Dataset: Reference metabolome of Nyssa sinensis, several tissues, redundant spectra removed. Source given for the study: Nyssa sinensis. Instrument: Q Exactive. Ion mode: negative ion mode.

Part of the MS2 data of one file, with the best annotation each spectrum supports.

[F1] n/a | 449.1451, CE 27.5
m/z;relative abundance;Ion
59.014;3;
85.029;10;C4H5O2-
87.009;6;C3H3O3-
93.035;11;C6H5O-
111.045;3;
127.040;3;
155.035;2;
159.045;3;
172.053;5;
173.045;7;C7H9O5-
173.061;5;C11H9O2-
187.040;4;C11H7O3-
187.076;29;C12H11O2-
188.080;2;
191.056;100;C7H11O6-
192.060;4;
201.055;5;C12H9O3-
202.063;12;C12H10O3-•
213.092;9;C14H13O2-
215.071;9;C13H11O3-
229.087;5;C14H13O3-
231.067;4;
231.102;19;C14H15O3-
257.082;12;C15H13O4-
275.092;33;C15H15O5-
276.096;3;
449.146;7;C22H25O10- precursor
Interpretation: C22H25O10-; most likely C22H26O10 as [M-H]-. No structure assigned. Class: Organooxygen compounds. Confidence 0.99.

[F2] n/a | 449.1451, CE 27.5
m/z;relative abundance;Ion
59.014;2;
85.029;8;C4H5O2-
93.035;5;C6H5O-
127.040;2;
173.045;3;
187.076;11;C12H11O2-
191.056;100;C7H11O6-
192.059;4;
215.071;2;
257.082;13;C15H13O4-
449.149;4;C22H25O10- precursor
Interpretation: C22H25O10-; most likely C22H26O10 as [M-H]-. No structure assigned. Confidence 0.96.

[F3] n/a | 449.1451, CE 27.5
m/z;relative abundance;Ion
85.029;9;C4H5O2-
87.009;4;
93.035;10;C6H5O-
111.045;2;
127.040;2;
173.045;6;C7H9O5-
191.056;100;C7H11O6-
192.059;4;
229.087;4;C14H13O3-
257.082;16;C15H13O4-
275.091;2;
449.146;4;C22H25O10- precursor
Interpretation: C22H25O10-; most likely C22H26O10 as [M-H]-. No structure assigned. Confidence 0.95.

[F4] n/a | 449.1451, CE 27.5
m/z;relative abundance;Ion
60.993;2;
67.019;6;C4H3O-
71.014;3;
85.030;3;
87.009;6;C3H3O3-
93.035;34;C6H5O-
108.022;4;
111.045;5;C6H7O2-
121.030;3;
122.038;2;
124.017;6;
125.025;4;
126.032;2;
133.029;4;C8H5O2-
134.038;14;C8H6O2-•
135.045;100;C8H7O2-
136.050;5;
137.024;2;
150.032;5;
151.040;13;C8H7O3-
160.017;2;
173.046;10;C7H9O5-
178.027;2;
179.035;25;C9H7O4-
180.042;4;
191.056;21;C7H11O6-
257.082;3;
275.092;2;
290.079;3;
307.082;6;
308.090;20;C15H16O7-•
352.080;16;C16H16O9-•
449.146;14;C22H25O10- precursor
Interpretation: C22H25O10-; most likely C22H26O10 as [M-H]-. No structure assigned. Class: Organooxygen compounds. Confidence 0.94.

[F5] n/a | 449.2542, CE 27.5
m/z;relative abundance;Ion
78.959;11;
93.035;3;
117.034;2;
133.030;19;C8H5O2-
134.038;6;
135.045;28;C8H7O2-
137.024;2;
152.996;16;
161.024;100;C9H5O3-
162.028;5;
179.035;10;C9H7O4-
191.056;5;C7H11O6-
287.222;9;C16H31O4-
431.243;3;
449.254;59;C25H37O7- precursor
Interpretation: C25H37O7-; most likely C25H38O7 as [M-H]-. No structure assigned. Class: Cinnamic acids and derivatives. Confidence 0.98.

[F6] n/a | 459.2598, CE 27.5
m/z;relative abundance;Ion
59.014;100;C2H3O2-
61.988;5;
71.014;11;C3H3O2-
73.029;3;
85.029;3;
89.024;5;C3H5O3-
101.024;9;C4H5O3-
113.024;4;
161.045;7;C6H9O5-
223.134;9;C13H19O3-
399.238;11;C21H35O7-
Interpretation: The ion is C23H39O9-. Confidence 0.93.

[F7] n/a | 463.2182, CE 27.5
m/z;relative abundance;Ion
55.019;5;C3H3O-
57.034;4;C3H5O-
59.014;28;C2H3O2-
71.014;72;C3H3O2-
73.029;32;C3H5O2-
83.014;10;C4H3O2-
85.029;34;C4H5O2-
87.009;4;C3H3O3-
89.024;20;C3H5O3-
95.014;4;C5H3O2-
99.009;12;C4H3O3-
101.024;45;C4H5O3-
113.025;29;C5H5O3-
125.024;5;C6H5O3-
131.035;3;C5H7O4-
135.045;15;C8H7O2-
149.045;3;C5H9O5-
151.003;8;
159.030;6;C6H7O5-
161.046;41;C6H9O5-
178.998;4;
191.056;10;C7H11O6-
209.118;59;C12H17O3-
210.122;4;
227.129;10;C12H19O4-
243.030;8;C13H7O5-
253.092;7;
255.030;14;
271.025;40;
271.060;4;
272.029;5;
281.066;3;
300.027;59;
301.035;33;
331.176;38;C16H27O7-
463.218;100;C21H35O11- precursor
Interpretation: C21H35O11-; most likely C21H36O11 as [M-H]-. No structure assigned. Confidence 0.99.

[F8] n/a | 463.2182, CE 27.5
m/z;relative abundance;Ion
55.019;5;C3H3O-
59.014;31;C2H3O2-
71.014;74;C3H3O2-
73.029;28;C3H5O2-
83.014;10;C4H3O2-
85.029;34;C4H5O2-
87.009;4;C3H3O3-
89.024;18;C3H5O3-
95.014;6;C5H3O2-
99.009;13;C4H3O3-
101.024;47;C4H5O3-
113.024;29;C5H5O3-
125.024;5;C6H5O3-
131.035;5;C5H7O4-
135.045;28;C8H7O2-
137.024;5;C7H5O3-
143.035;4;C6H7O4-
149.046;4;C5H9O5-
151.004;11;
159.030;7;C6H7O5-
161.045;40;C6H9O5-
178.999;6;
191.056;13;C7H11O6-
209.118;89;C12H17O3-
210.122;6;
227.129;14;C12H19O4-
243.030;10;C13H7O5-
253.093;11;C9H17O8-
255.030;21;
271.025;50;
271.059;4;
272.029;7;
300.027;82;
301.035;46;
331.176;36;C16H27O7-
463.218;100;C21H35O11- precursor
Interpretation: C21H35O11-; most likely C21H36O11 as [M-H]-. No structure assigned. Confidence 0.99.

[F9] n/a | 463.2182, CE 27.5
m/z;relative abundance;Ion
55.019;2;
58.006;4;
59.014;89;C2H3O2-
61.988;2;
71.014;73;C3H3O2-
72.993;4;C2HO3-
73.029;23;C3H5O2-
75.009;40;C2H3O3-
83.014;4;
85.029;18;C4H5O2-
87.009;3;
89.024;100;C3H5O3-
95.014;3;
99.009;33;C4H3O3-
101.024;47;C4H5O3-
113.024;18;C5H5O3-
119.035;9;C4H7O4-
125.025;7;C6H5O3-
131.035;19;C5H7O4-
143.035;3;
149.045;63;C5H9O5-
150.049;2;
161.045;16;C6H9O5-
179.056;3;
191.056;29;C7H11O6-
223.135;3;
251.077;4;
299.991;2;
300.029;3;
331.176;8;C16H27O7-
463.221;38;C21H35O11- precursor
Interpretation: C21H35O11-; most likely C21H36O11 as [M-H]-. No structure assigned. Class: Prenol lipids. Confidence 0.97.

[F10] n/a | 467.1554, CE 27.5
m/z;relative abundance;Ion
67.019;4;
72.993;4;C2HO3-
85.029;7;C4H5O2-
87.009;6;C3H3O3-
93.035;26;C6H5O-
111.045;5;C6H7O2-
127.040;2;
137.024;7;C7H5O3-
173.045;14;C7H9O5-
174.068;2;
187.076;4;C12H11O2-
191.056;100;C7H11O6-
192.060;3;
203.108;7;C13H15O2-
231.102;12;C14H15O3-
257.082;4;C15H13O4-
275.092;4;
293.104;4;
449.144;3;
467.156;25;C22H27O11- precursor
Interpretation: C22H27O11-; most likely C22H28O11 as [M-H]-. No structure assigned. Class: Organooxygen compounds. Confidence 0.98.

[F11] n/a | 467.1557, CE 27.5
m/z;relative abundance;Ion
57.034;2;
60.993;5;CHO3-
67.019;16;C4H3O-
69.035;4;C4H5O-
71.014;5;C3H3O2-
81.034;3;
83.050;2;
85.029;2;
87.009;20;C3H3O3-
93.035;100;C6H5O-
94.038;3;
99.009;2;
111.045;13;C6H7O2-
129.019;2;
133.030;7;C8H5O2-
134.037;12;C8H6O2-•
135.045;24;C8H7O2-
137.024;3;
151.040;4;
155.035;2;
160.016;5;
173.045;48;C7H9O5-
177.019;3;
178.027;6;
179.035;9;C9H7O4-
191.056;44;C7H11O6-
257.082;5;C15H13O4-
275.092;3;
308.090;4;
351.072;3;
352.079;5;
449.145;67;C22H25O10-
450.148;8;
467.155;32;C22H27O11- precursor
Interpretation: C22H27O11-; most likely C22H28O11 as [M-H]-. No structure assigned. Class: Organooxygen compounds. Confidence 0.98.

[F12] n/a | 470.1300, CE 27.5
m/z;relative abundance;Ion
59.014;4;C2H3O2-
61.988;100;
69.035;6;C4H5O-
71.014;2;
93.035;4;C6H5O-
117.035;5;C8H5O-
119.050;22;C8H7O-
125.024;9;C6H5O3-
133.029;7;C8H5O2-
135.045;22;C8H7O2-
145.029;12;C9H5O2-
161.024;19;C9H5O3-
163.040;20;C9H7O3-
168.006;3;
169.014;16;C7H5O5-
179.035;19;C9H7O4-
191.056;5;C7H11O6-
192.059;2;
193.060;2;
261.077;5;C14H13O5-
307.082;7;
331.118;24;C18H19O6-
332.122;3;
432.101;3;
Interpretation: The ion is C20H24NO12-. Class: Organooxygen compounds. Confidence 0.97.

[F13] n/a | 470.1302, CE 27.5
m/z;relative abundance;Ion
59.014;2;
61.988;100;
69.035;9;C4H5O-
93.035;5;C6H5O-
94.038;2;
119.050;6;C8H7O-
133.030;3;
135.045;32;C8H7O2-
145.030;4;C9H5O2-
161.024;11;C9H5O3-
163.040;3;
179.035;35;C9H7O4-
191.056;5;C7H11O6-
261.076;13;
307.081;4;
331.119;44;C18H19O6-
332.123;3;
452.156;3;
Interpretation: The ion is C20H24NO12-. Class: Organooxygen compounds. Confidence 0.97.

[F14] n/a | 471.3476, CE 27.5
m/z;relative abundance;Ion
60.993;1;CHO3-
351.269;3;C25H35O-
353.285;5;C25H37O-
354.286;1;
405.314;1;
407.332;5;C29H43O-
408.335;1;
425.342;1;C29H45O2-
439.321;1;
453.338;3;C30H45O3-
469.333;1;
471.348;100;C30H47O4- precursor
Interpretation: The ion is C30H47O4-. Class: Prenol lipids. Confidence 1.00.

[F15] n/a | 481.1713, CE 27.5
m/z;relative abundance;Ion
85.029;8;C4H5O2-
93.035;5;C6H5O-
127.040;2;
187.076;2;
191.056;100;C7H11O6-
192.060;3;
202.063;2;
449.145;4;C22H25O10-
Interpretation: C23H29O11-; most likely C23H30O11 as [M-H]-. No structure assigned. Class: Organooxygen compounds. Confidence 0.99.

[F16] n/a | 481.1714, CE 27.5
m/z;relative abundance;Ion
59.014;2;
60.993;4;CHO3-
67.019;16;C4H3O-
69.035;4;C4H5O-
71.014;5;C3H3O2-
81.035;3;
83.050;2;
87.009;22;C3H3O3-
93.035;100;C6H5O-
99.009;2;
111.045;14;C6H7O2-
129.019;2;
134.037;20;C8H6O2-•
135.045;2;
155.035;3;
173.045;64;C7H9O5-
178.027;3;
191.056;18;C7H11O6-
307.118;4;
449.144;11;
481.171;42;C23H29O11- precursor
Interpretation: C23H29O11-; most likely C23H30O11 as [M-H]-. No structure assigned. Class: Organooxygen compounds. Confidence 0.95.

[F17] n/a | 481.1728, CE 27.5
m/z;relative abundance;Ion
61.988;2;
71.014;3;C3H3O2-
81.034;1;
85.029;4;C4H5O2-
95.014;2;
101.024;1;
108.022;67;C6H4O2-•
109.030;47;C6H5O2-
113.024;2;
123.009;2;
139.113;2;
152.011;60;C7H4O4-•
153.019;17;C7H5O4-
165.019;1;
183.103;2;
191.056;2;
315.073;2;
481.171;100;C23H29O11- precursor
Interpretation: C23H29O11-; most likely C23H30O11 as [M-H]-. No structure assigned. Class: Saccharolipids. Confidence 1.00.
Candidates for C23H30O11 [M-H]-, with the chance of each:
  CC(C)(O)C1CC=C(C(=O)OCC2OC(Oc3ccc(O)c(C(=O)O)c3)C(O)C(O)C2O)CC1 (in silico) 0.15
  none of these 0.85

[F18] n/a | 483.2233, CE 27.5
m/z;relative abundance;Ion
57.035;4;C3H5O-
59.014;28;C2H3O2-
71.014;62;C3H3O2-
72.993;16;C2HO3-
73.030;13;C3H5O2-
75.009;8;C2H3O3-
83.014;10;C4H3O2-
85.030;27;C4H5O2-
87.009;7;C3H3O3-
89.025;18;C3H5O3-
99.009;15;C4H3O3-
101.025;34;C4H5O3-
112.988;26;C4HO4-
113.024;22;C5H5O3-
115.004;9;C4H3O4-
119.035;6;C4H7O4-
135.030;14;C4H7O5-
142.998;59;C5H3O5-
159.030;6;C6H7O5-
161.045;25;C6H9O5-
173.008;21;
174.017;100;C6H6O6-•
175.024;11;C6H7O6-
191.056;7;C7H11O6-
193.125;4;
237.113;7;
279.123;5;
291.196;16;C18H27O3-
309.207;75;C18H29O4-
310.211;5;
321.207;8;C19H29O4-
325.715;5;
365.195;7;
405.190;5;
465.212;16;
483.225;5;C24H35O10- precursor
Interpretation: The ion is C24H35O10-. Confidence 0.99.
